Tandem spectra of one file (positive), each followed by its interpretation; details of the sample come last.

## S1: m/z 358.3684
57.0705 -> 6 <C4H9+>
88.0763 -> 16
102.0917 -> 6
106.0865 -> 21
214.8078 -> 10
214.8346 -> 9
340.3582 -> 32 <C22H46NO+ loss of H2O>
358.3680 -> 1000 <precursor>
Interpretation: The ion is C22H48NO2+. (p = 1.00). Observed at 4.1 min.

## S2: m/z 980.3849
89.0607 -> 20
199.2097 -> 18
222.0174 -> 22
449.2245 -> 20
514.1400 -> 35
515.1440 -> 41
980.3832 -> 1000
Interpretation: No confident match or formula. Observed at 4.5 min.

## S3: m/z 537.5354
57.0704 -> 87 <C4H9+>
60.8948 -> 86
71.0859 -> 57 <C5H11+>
81.0699 -> 66 <C6H9+>
83.0855 -> 53 <C6H11+>
95.0855 -> 57 <C7H11+>
97.1012 -> 111 <C7H13+>
109.1013 -> 52 <C8H13+>
215.0414 -> 103
215.0661 -> 273
256.2633 -> 1000 <C16H34NO+>
265.2528 -> 88 <C18H33O+>
282.2784 -> 189
366.9044 -> 58
Interpretation: Ion C34H69N2O2+, likely [M+H]+ of C34H68N2O2; structure open. (p = 0.91). Observed at 4.5 min.
Ranked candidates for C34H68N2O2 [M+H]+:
  N-[1-(hexadecanoylamino)ethyl]hexadecanamide, CCCCCCCCCCCCCCCC(=O)NC(C)NC(=O)CCCCCCCCCCCCCCC 16%
  something else 84%

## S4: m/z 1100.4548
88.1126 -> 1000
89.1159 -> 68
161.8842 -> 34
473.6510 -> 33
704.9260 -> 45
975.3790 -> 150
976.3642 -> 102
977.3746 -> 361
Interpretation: Not annotated. Observed at 4.5 min.

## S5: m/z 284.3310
57.0706 -> 28 <C4H9+>
85.1016 -> 13 <C6H13+>
214.8214 -> 19
284.3311 -> 1000 <precursor>
Interpretation: The ion is C19H42N+. Class: Organonitrogen compounds. (p = 0.99). Observed at 4.5 min.

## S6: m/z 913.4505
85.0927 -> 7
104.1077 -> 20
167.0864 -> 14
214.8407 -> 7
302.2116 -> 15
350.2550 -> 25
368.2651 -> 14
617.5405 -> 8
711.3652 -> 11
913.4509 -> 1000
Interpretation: No annotation. Observed at 4.7 min.

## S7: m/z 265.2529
55.0551 -> 103 <C4H7+>
57.0707 -> 108 <C4H9+>
69.0706 -> 246 <C5H9+>
81.0706 -> 193 <C6H9+>
83.0862 -> 303 <C6H11+>
95.0862 -> 247 <C7H11+>
97.1018 -> 268 <C7H13+>
109.1017 -> 167 <C8H13+>
111.1174 -> 145 <C8H15+>
121.1016 -> 135 <C9H13+>
135.1171 -> 181 <C10H15+>
149.1329 -> 135 <C11H17+>
247.2424 -> 280 <C18H31+ loss of H2O>
265.2526 -> 1000 <precursor>
Interpretation: The ion is C18H33O+. Possibly formed in the source. (p = 1.00). Observed at 4.7 min.

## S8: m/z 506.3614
57.0707 -> 29 <C4H9+>
71.0738 -> 29
71.0863 -> 21 <C5H11+>
85.1018 -> 15
86.0971 -> 404 <C5H12N+>
95.0858 -> 17 <C7H11+>
125.0002 -> 77 <C2H6O4P+>
163.0158 -> 130 <C5H8O4P+>
181.0262 -> 40 <C5H10O5P+>
184.0738 -> 33 <C5H15NO4P+>
202.0850 -> 16 <C5H17NO5P+>
311.2951 -> 21 <C20H39O2+>
447.2879 -> 148 <C23H44O6P+ loss of C3H9N>
506.3617 -> 1000 <precursor>
Interpretation: The ion is C26H53NO6P+. (p = 1.00). Observed at 4.7 min.

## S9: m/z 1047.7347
86.0970 -> 77 <C5H12N+>
104.1074 -> 821 <C5H14NO+>
184.0735 -> 1000 <C5H15NO4P+>
506.3612 -> 165 <C26H53NO6P+>
524.3715 -> 863
Interpretation: The ion is C52H109N2O14P2+. (p = 0.99). Observed at 4.7 min.

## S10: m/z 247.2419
67.0549 -> 68 <C5H7+>
81.0705 -> 158 <C6H9+>
83.0861 -> 66 <C6H11+>
93.0704 -> 138 <C7H9+>
95.0860 -> 177 <C7H11+>
107.0859 -> 144 <C8H11+>
109.1015 -> 106 <C8H13+>
121.1014 -> 306 <C9H13+>
135.1169 -> 406 <C10H15+>
149.1326 -> 287 <C11H17+ loss of C7H14>
163.1482 -> 147 <C12H19+ loss of C6H12>
177.1638 -> 79 <C13H21+ loss of C5H10>
191.1793 -> 68 <C14H23+ loss of C4H8>
247.2421 -> 1000 <precursor>
Interpretation: The ion is C18H31+. Possibly formed in the source. (p = 1.00). Observed at 4.7 min.

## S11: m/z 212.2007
69.0705 -> 133 <C5H9+>
81.0704 -> 89 <C6H9+>
83.0861 -> 161 <C6H11+>
95.0859 -> 117 <C7H11+>
97.1016 -> 230 <C7H13+>
100.0761 -> 91 <C5H10NO+>
111.0808 -> 70 <C7H11O+>
111.1171 -> 94 <C8H15+>
114.0915 -> 107 <C6H12NO+ loss of C7H14>
121.1014 -> 111
128.1071 -> 76 <C7H14NO+ loss of C6H12>
177.1638 -> 365 <C13H21+ loss of H2O + NH3>
195.1744 -> 262 <C13H23O+ loss of NH3>
212.2009 -> 1000 <precursor>
Interpretation: The ion is C13H26NO+. (p = 1.00). Observed at 4.8 min.

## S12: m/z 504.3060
120.9667 -> 75
195.0026 -> 67 <C3H9NaO6P+>
215.0393 -> 112
341.3050 -> 254 <C21H41O3+>
381.2969 -> 36
443.2537 -> 182 <C21H41NaO6P+ loss of C2H7NO>
461.2640 -> 1000 <C21H43NaO7P+ loss of C2H5N>
504.3061 -> 90 <precursor>
Interpretation: LPE 18:0, C23H48NO7P, [M+Na]+ (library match). Observed at 4.9 min.

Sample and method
Species: Mus musculus
Mass spectrometer: Thermo Q Exactive HF-X Orbitrap
Study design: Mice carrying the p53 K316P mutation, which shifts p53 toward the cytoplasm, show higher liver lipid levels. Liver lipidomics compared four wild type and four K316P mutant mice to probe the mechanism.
Strain: C57BL/6J
Method: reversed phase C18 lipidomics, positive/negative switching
Material: liver
Genotype: p53 K316P mutant
Extract: water/methanol/MTBE liquid-liquid partition
Title: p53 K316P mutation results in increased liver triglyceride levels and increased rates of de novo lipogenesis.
